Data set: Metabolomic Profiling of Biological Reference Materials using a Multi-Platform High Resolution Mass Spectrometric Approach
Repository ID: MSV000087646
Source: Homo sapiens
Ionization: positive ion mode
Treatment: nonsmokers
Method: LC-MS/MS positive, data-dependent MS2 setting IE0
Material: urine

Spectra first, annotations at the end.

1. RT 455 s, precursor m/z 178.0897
71.049, 2 | 88.021, 9 "C3H6NS+ (C4H10O2 lost)" | 90.037, 7 "C3H8NS+ (C4H8O2 lost)" |
108.048, 8 "C3H10NOS+ (C4H6O lost)" | 114.091, 100 "C6H12NO+ (CH4OS lost)" | 119.049, 2 |
132.081, 4 | 133.031, 3 | 134.060, 2 |
150.054, 2 | 151.043, 1 | 160.076, 5 |
161.063, 8 "C7H13O2S+ (NH3 lost)"
2. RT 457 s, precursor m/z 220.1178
59.049, 2 "C3H7O+" | 60.045, 5 | 69.070, 3 "C5H9+" |
72.044, 7 "C3H6NO+" | 85.065, 4 "C5H9O+" | 90.055, 100 "C3H8NO2+" |
98.024, 4 "C4H4NO2+" | 103.076, 10 "C5H11O2+ (*C(O)C(C)(C)CO)" | 111.044, 2 |
116.034, 16 "C4H6NO3+ (*C(=O)NCCC(=O)O)" | 124.075, 5 "C7H10NO+ (C2H8O4 lost)" | 142.086, 6 "C7H12NO2+ (C2H6O3 lost)" |
156.102, 3 "C8H14NO2+ (CH2O2 + H2O lost)" | 160.097, 3 "C7H14NO3+ (*CNC(=O)C(O)C(C)(C)CO)" | 166.086, 3 "C9H12NO2+ (3 H2O lost)" |
174.113, 5 "C8H16NO3+ (CH2O2 lost)" | 184.097, 27 "C9H14NO3+ (2 H2O lost)" | 184.133, 3 |
202.107, 45 "C9H16NO4+ (H2O lost)" | 202.143, 6 | 203.073, 2 |
220.117, 67 "precursor"
3. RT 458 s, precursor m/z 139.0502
56.942, 4 | 56.965, 9 | 68.050, 4 "C4H6N+ (C2HNO2 lost)" |
68.997, 15 "C3HO2+ (C3H6N2 lost)" | 72.937, 7 | 79.054, 4 |
81.053, 4 | 90.947, 3 | 93.033, 6 |
93.070, 11 | 95.060, 49 "C5H7N2+ (CO2 lost)" | 97.065, 5 |
111.008, 10 | 111.055, 100 "C5H7N2O+ (CO lost)" | 113.964, 9 |
116.972, 3 | 121.028, 18 | 121.065, 3 |
122.060, 5 | 131.974, 7 | 137.029, 8 |
139.050, 80 "precursor"
4. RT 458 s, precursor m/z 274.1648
60.081, 8 "C3H10N+" | 71.049, 35 "C4H7O+" | 85.028, 12 "C4H5O2+" |
85.065, 1 | 92.082, 1 | 113.060, 4 "C6H9O2+" |
131.070, 10 "C6H11O3+" | 144.102, 2 "C7H14NO2+" | 145.051, 1 |
173.081, 1 "C8H13O4+" | 215.091, 15 "C10H15O5+ (C3H9N lost)" | 274.165, 100 "precursor"
5. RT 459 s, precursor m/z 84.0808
56.050, 89 "C3H6N+ (C2H4 lost)" | 60.995, 26 | 71.045, 22 |
79.978, 25 | 84.081, 100 "precursor"
6. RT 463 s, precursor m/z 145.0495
53.039, 3 | 55.018, 5 "C3H3O+ (C3H6O3 lost)" | 55.895, 2 |
57.034, 7 "C3H5O+ (C3H4O3 lost)" | 61.029, 2 | 62.929, 5 |
71.049, 28 "C4H7O+ (C2H2O3 lost)" | 81.034, 8 "C5H5O+ (CH2O2 + H2O lost)" | 83.013, 6 "C4H3O2+ (C2H6O2 lost)" |
85.029, 9 "C4H5O2+ (C2H4O2 lost)" | 92.081, 3 | 97.007, 5 |
99.044, 100 "C5H7O2+ (CH2O2 lost)" | 100.860, 2 | 101.024, 3 |
116.966, 3 | 117.070, 5 | 121.966, 27 |
122.019, 55 | 127.039, 34 "C6H7O3+ (H2O lost)" | 127.095, 3 |
145.050, 27 "precursor"
7. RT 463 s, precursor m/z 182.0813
80.050, 1 | 108.044, 100 "C6H6NO+ (C3H6O2 lost)" | 109.028, 1 |
122.060, 1 | 139.982, 1 | 140.071, 20 "C7H10NO2+ (C2H2O lost)" |
141.055, 2 | 150.055, 7 "C8H8NO2+ (CH4O lost)" | 154.086, 3 |
164.071, 2 | 182.081, 96 "precursor"
8. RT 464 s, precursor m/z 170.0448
55.935, 1 | 56.965, 1 | 70.065, 1 |
81.070, 3 | 88.968, 2 | 92.050, 2 |
93.058, 2 | 95.013, 100 "C5H3O2+ (*C(=O)c1ccco1)" | 96.081, 1 |
113.023, 3 | 114.091, 2 | 124.039, 59 "C6H6NO2+ (CH2O2 lost)" |
124.076, 7 | 128.070, 2 | 128.951, 17 |
138.103, 2 | 142.086, 3 | 146.961, 14 |
152.034, 8 "C7H6NO3+ (H2O lost)" | 152.070, 4 | 152.107, 1 |
170.045, 3 "precursor"
9. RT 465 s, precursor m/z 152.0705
57.070, 4 | 59.073, 1 | 80.049, 1 |
81.070, 2 | 82.065, 1 | 91.054, 2 |
95.013, 17 "C5H3O2+ (C3H7N lost)" | 96.044, 24 "C5H6NO+ (C3H4O lost)" | 106.065, 1 |
107.049, 1 | 107.960, 1 | 108.052, 1 |
110.060, 53 "C6H8NO+ (C2H2O lost)" | 111.044, 1 | 117.070, 2 |
124.039, 8 "C6H6NO2+ (C2H4 lost)" | 124.076, 4 "C7H10NO+ (CO lost)" | 124.085, 1 |
124.095, 1 | 134.060, 3 "C8H8NO+ (H2O lost)" | 134.097, 2 |
152.071, 100 "precursor"
10. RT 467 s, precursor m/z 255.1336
81.033, 2 | 84.044, 6 "C4H6NO+" | 84.081, 7 "C5H10N+" |
89.962, 2 | 94.065, 4 "C6H8N+" | 101.071, 2 |
109.029, 13 "C6H5O2+" | 126.055, 2 | 130.050, 23 "C5H8NO3+" |
148.112, 54 "C10H14N+" | 150.091, 4 "C9H12NO+" | 158.096, 7 "C11H12N+ (CH7NO4 lost)" |
163.123, 2 | 175.123, 100 "C11H15N2+ (CH4O4 lost)" | 176.108, 7 "C11H14NO+ (CH5NO3 lost)" |
191.116, 2 | 192.102, 3 | 213.123, 5 "C10H17N2O3+ (C2H2O lost)" |
219.112, 9 "C12H15N2O2+ (2 H2O lost)" | 221.856, 2 | 237.123, 11 "C12H17N2O3+ (H2O lost)" |
255.135, 13 "precursor"
11. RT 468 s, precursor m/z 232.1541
60.081, 16 "C3H10N+" | 71.049, 1 "C4H7O+" | 85.028, 100 "C4H5O2+" |
144.101, 3 "C7H14NO2+ (C4H8O2 lost)" | 152.071, 2 | 173.081, 40 "C8H13O4+ (C3H9N lost)" |
232.154, 98 "precursor"
12. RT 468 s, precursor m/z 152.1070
56.050, 2 "C3H6N+ (C6H8O lost)" | 57.070, 1 | 67.029, 1 |
91.054, 2 "C7H7+ (C2H7NO lost)" | 95.013, 2 | 96.044, 7 |
110.060, 39 | 115.054, 2 | 117.070, 18 "C9H9+ (H2O + NH3 lost)" |
124.039, 3 | 124.075, 1 "C7H10NO+ (C2H4 lost)" | 134.061, 2 |
134.096, 100 "C9H12N+ (H2O lost)" | 152.107, 19 "precursor"
13. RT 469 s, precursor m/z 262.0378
108.044, 24 "C6H6NO+" | 140.071, 5 "C7H10NO2+" | 150.055, 4 |
167.057, 3 | 181.073, 2 | 182.081, 100 "C9H12NO3+ (SO3 lost)" |
262.038, 14 "precursor"
14. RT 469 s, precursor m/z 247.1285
70.029, 29 "C3H4NO+" | 70.065, 1 | 74.024, 11 "C2H4NO2+" |
86.096, 74 "C5H12N+" | 88.039, 5 "C3H6NO2+" | 116.034, 2 |
128.107, 1 | 132.102, 53 "C6H14NO2+" | 155.118, 8 "C8H15N2O+ (C2H4O4 lost)" |
183.113, 3 | 184.097, 2 | 201.123, 100 "C9H17N2O3+ (CH2O2 lost)" |
229.118, 3 | 247.129, 33 "precursor"
15. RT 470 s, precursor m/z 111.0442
55.018, 4 "C3H3O+ (C3H4O lost)" | 55.055, 14 "C4H7+ (C2O2 lost)" | 55.986, 1 |
56.965, 5 | 65.039, 17 "C5H5+ (CH2O2 lost)" | 67.054, 4 "C5H7+ (CO2 lost)" |
68.050, 2 | 68.997, 2 "C3HO2+ (C3H6 lost)" | 69.070, 3 |
77.872, 2 | 83.049, 12 "C5H7O+ (CO lost)" | 83.060, 5 |
83.086, 2 | 88.004, 3 | 88.023, 2 |
92.004, 1 | 93.034, 2 "C6H5O+ (H2O lost)" | 93.070, 5 |
97.009, 6 | 111.044, 100 "precursor"
16. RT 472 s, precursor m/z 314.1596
60.081, 9 "C3H10N+" | 70.065, 2 "C4H8N+" | 85.028, 19 "C4H5O2+" |
125.060, 3 "C7H9O2+" | 138.055, 2 "C7H8NO2+" | 144.102, 2 "C7H14NO2+" |
153.055, 13 "C8H9O3+" | 157.050, 16 "C7H9O4+" | 171.065, 30 "C8H11O4+" |
180.126, 1 | 192.053, 2 | 209.044, 2 |
213.080, 2 | 255.087, 9 "C12H15O6+ (C3H9N lost)" | 314.160, 100 "precursor"
17. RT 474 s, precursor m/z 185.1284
98.060, 3 | 100.076, 6 "C5H10NO+ (C4H7NO lost)" | 125.107, 34 "C7H13N2+ (C2H4O2 lost)" |
126.091, 100 "C7H12NO+ (C2H5NO lost)" | 143.118, 22 "C7H15N2O+ (C2H2O lost)" | 167.118, 2 |
185.128, 39 "precursor"
18. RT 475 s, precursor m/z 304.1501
70.029, 15 "C3H4NO+" | 86.096, 100 "C5H12N+" | 100.039, 5 "C4H6NO2+" |
127.050, 27 "C5H7N2O2+" | 128.034, 3 | 132.102, 83 "C6H14NO2+" |
143.118, 32 "C7H15N2O+" | 145.061, 41 "C5H9N2O3+" | 155.045, 3 |
159.113, 3 | 165.091, 3 | 171.113, 5 "C8H15N2O2+" |
172.072, 13 "C6H10N3O3+" | 173.056, 45 "C6H9N2O4+" | 183.101, 4 |
189.123, 29 "C8H17N2O3+" | 191.066, 3 | 240.134, 58 "C11H18N3O3+ (CH2O2 + H2O lost)" |
258.145, 6 "C11H20N3O4+ (CH2O2 lost)" | 268.129, 3 | 286.140, 8 "C12H20N3O5+ (H2O lost)" |
304.151, 12 "precursor"
19. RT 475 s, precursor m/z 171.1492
55.055, 2 "C4H7+" | 72.044, 24 "C3H6NO+ (C6H13N lost)" | 82.065, 5 "C5H8N+ (C4H11NO lost)" |
83.085, 7 "C6H11+ (C3H8N2O lost)" | 89.071, 56 "C3H9N2O+ (C6H10 lost)" | 100.076, 43 "C5H10NO+ (C4H9N lost)" |
110.060, 7 | 111.064, 5 | 114.055, 1 |
125.079, 5 | 126.055, 2 | 143.082, 18 |
144.066, 4 | 152.071, 14 | 153.055, 1 |
153.075, 3 | 153.091, 1 | 156.064, 2 |
171.149, 100 "precursor"
20. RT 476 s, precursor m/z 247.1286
69.070, 3 | 70.029, 12 "C3H4NO+" | 74.024, 5 "C2H4NO2+" |
86.096, 54 "C5H12N+" | 88.039, 22 "C3H6NO2+" | 110.024, 2 |
132.102, 58 "C6H14NO2+" | 141.102, 4 "C7H13N2O+" | 155.118, 6 "C8H15N2O+ (C2H4O4 lost)" |
156.102, 2 | 166.086, 19 "C9H12NO2+ (CH7NO3 lost)" | 183.113, 7 "C9H15N2O2+ (CH2O2 + H2O lost)" |
184.097, 3 | 187.108, 5 "C8H15N2O3+ (C2H4O2 lost)" | 201.123, 100 "C9H17N2O3+ (CH2O2 lost)" |
212.092, 24 "C10H14NO4+ (H2O + NH3 lost)" | 229.118, 6 "C10H17N2O4+ (H2O lost)" | 247.129, 24 "precursor"
21. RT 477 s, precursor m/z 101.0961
54.892, 3 | 55.055, 96 "C4H7+ (C2H6O lost)" | 57.070, 8 "C4H9+ (C2H4O lost)" |
59.049, 32 "C3H7O+ (C3H6 lost)" | 60.045, 4 | 72.937, 4 |
73.065, 31 "C4H9O+ (C2H4 lost)" | 83.049, 11 | 83.086, 100 "C6H11+ (H2O lost)" |
101.096, 21 "precursor"
22. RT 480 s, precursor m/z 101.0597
53.039, 2 | 55.055, 100 "C4H7+ (CH2O2 lost)" | 59.049, 33 "C3H7O+ (C2H2O lost)" |
73.065, 3 | 83.049, 16 "C5H7O+ (H2O lost)" | 83.086, 9 |
101.060, 30 "precursor"
23. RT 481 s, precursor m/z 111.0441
53.039, 7 "C4H5+ (C2H2O2 lost)" | 55.018, 13 "C3H3O+ (C3H4O lost)" | 55.055, 100 "C4H7+ (C2O2 lost)" |
57.034, 5 "C3H5O+ (C3H2O lost)" | 65.039, 14 "C5H5+ (CH2O2 lost)" | 67.054, 23 "C5H7+ (CO2 lost)" |
68.050, 7 | 68.997, 8 "C3HO2+ (C3H6 lost)" | 69.034, 8 "C4H5O+ (C2H2O lost)" |
81.070, 6 | 83.049, 80 "C5H7O+ (CO lost)" | 83.060, 10 |
88.004, 17 | 91.054, 11 | 93.070, 17 |
97.010, 18 | 106.015, 5 | 111.044, 61 "precursor"
24. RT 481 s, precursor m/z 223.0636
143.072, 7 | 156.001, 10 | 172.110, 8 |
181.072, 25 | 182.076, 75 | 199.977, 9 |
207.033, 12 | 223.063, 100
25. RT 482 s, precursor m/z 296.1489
60.081, 16 "C3H10N+" | 85.028, 100 "C4H5O2+" | 107.049, 10 "C7H7O+" |
144.102, 3 | 237.075, 22 "C12H13O5+ (C3H9N lost)" | 296.149, 100 "precursor"

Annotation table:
1 (178.0897): C7H16NO2S+; most likely C7H15NO2S as [M+H]+. No structure assigned.
2 (220.1178): [M+H]+, C9H17NO5, OC(C(=O)NCCC(=O)O)C(C)(C)CO, pantothenic acid [level 2]. Class: Organic oxygen compounds / Organooxygen compounds.
3 (139.0502): C6H7N2O2+; most likely C6H6N2O2 as [M+H]+. No structure assigned. Class: Diazines.
Candidates for C6H6N2O2 [M+H]+, with the chance of each: 5-methylpyrazine-2-carboxylic acid, Cc1cnc(C(=O)O)cn1, p=0.13; other, p=0.87
4 (274.1648): C13H24NO5+; most likely C13H23NO5 as [M+H]+. No structure assigned.
5 (84.0808): C5H10N+; most likely C5H9N as [M+H]+. No structure assigned.
Candidates for C5H9N [M+H]+, with the chance of each: Pentanenitrile, CCCCC#N, p=0.17; 2-Methylbutyronitrile, CCC(C)C#N, p=0.05; 1-methyl-1-azaspiro[2.2]pentane, CN1CC12CC2, p=0.04; other, p=0.74
6 (145.0495): Ion formula C6H9O4+; adduct and structure open.
7 (182.0813): Ion formula C9H12NO3+; adduct and structure open.
8 (170.0448): C7H7NO4, seen as [M+H]+; assigned to N-(2-furoyl)glycine, O=C(O)CNC(=O)c1ccco1. Class: Carboxylic acids and derivatives.
Candidates for C7H7NO4 [M+H]+, with the chance of each: N-(2-furoyl)glycine, O=C(O)CNC(=O)c1ccco1, p=0.92; other, p=0.08
9 (152.0705): Ion formula C8H10NO2+; adduct and structure open.
10 (255.1336): C12H19N2O4+; most likely C12H18N2O4 as [M+H]+. No structure assigned. Class: Carboxylic acids and derivatives.
Candidates for C12H18N2O4 [M+H]+, with the chance of each: pyrraline, NC(CCCCn1c(C=O)ccc1CO)C(=O)O, p=0.20; CCC=CC=CC(=O)NC(CCC(N)=O)C(=O)O (in silico), p=0.03; other, p=0.77
11 (232.1541): C11H22NO4, seen as [M]+: CAR 4:0. The spectrum gives chain length, not branching or attachment site. Class: acylcarnitine.
12 (152.1070): Level 3: C9H13NO | [M+H]+ | Cathine or isomer | c1ccccc1C(O)C(C)N Could also be Halostachine (CNCC(O)c1ccccc1). Belongs to Benzenoids / Benzene and substituted derivatives.
13 (262.0378): C9H12NO6S+; most likely C9H11NO6S as [M+H]+. No structure assigned. Class: Organic sulfuric acids and derivatives.
Candidates for C9H11NO6S [M+H]+, with the chance of each: (4-acetamido-2-methoxyphenyl) hydrogen sulfate, COc1cc(NC(C)=O)ccc1OS(=O)(=O)O, p=0.44; COc1ccc(NC(C)=O)cc1OS(=O)(=O)O (in silico), p=0.08; other, p=0.48
14 (247.1285): C10H19N2O5+; most likely C10H18N2O5 as [M+H]+. No structure assigned.
Candidates for C10H18N2O5 [M+H]+, with the chance of each: beta-Aspartylleucine, CC(C)CC(NC(=O)CC(N)C(=O)O)C(=O)O, p=0.43; Asp-Ile, CCC(C)C(NC(=O)C(N)CC(=O)O)C(=O)O, p=0.03; other, p=0.54
15 (111.0442): Ion formula C6H7O2+; adduct and structure open.
Candidates for C6H6O2 [M+H]+, with the chance of each: Resorcinol, Oc1cccc(O)c1, p=0.34; Hydroquinone, Oc1ccc(O)cc1, p=0.05; other, p=0.61
16 (314.1596): Ion formula C15H24NO6+; adduct and structure open. Class: Fatty Acyls.
17 (185.1284): Ion formula C9H17N2O2+; adduct and structure open. Class: Pyrrolidines.
18 (304.1501): C12H22N3O6+; most likely C12H21N3O6 as [M+H]+. No structure assigned. Class: Polypeptides.
Candidates for C12H21N3O6 [M+H]+, with the chance of each: Asp-Gly-Leu, CC(C)CC(NC(=O)CNC(=O)C(N)CC(=O)O)C(=O)O, p=0.17; Asp-Gly-Ile, CCC(C)C(NC(=O)CNC(=O)C(N)CC(=O)O)C(=O)O, p=0.09; other, p=0.74
19 (171.1492): C9H19N2O+; most likely C9H18N2O as [M+H]+. No structure assigned.
20 (247.1286): Ion formula C10H19N2O5+; adduct and structure open.
21 (101.0961): C6H13O+; most likely C6H12O as [M+H]+. No structure assigned.
22 (101.0597): C5H9O2+; most likely C5H8O2 as [M+H]+. No structure assigned. Class: Lactones.
Candidates for C5H8O2 [M+H]+, with the chance of each: 5-valerolactone, O=C1CCCCO1, p=0.27; pent-2-enoic acid, CCC=CC(=O)O, p=0.09; 4-ethyloxetan-2-one, CCC1CC(=O)O1, p=0.05; other, p=0.59
23 (111.0441): Ion formula C6H7O2+; adduct and structure open.
24 (223.0636): Unassigned.
25 (296.1489): Ion formula C15H22NO5+; adduct and structure open. Class: Fatty Acyls.
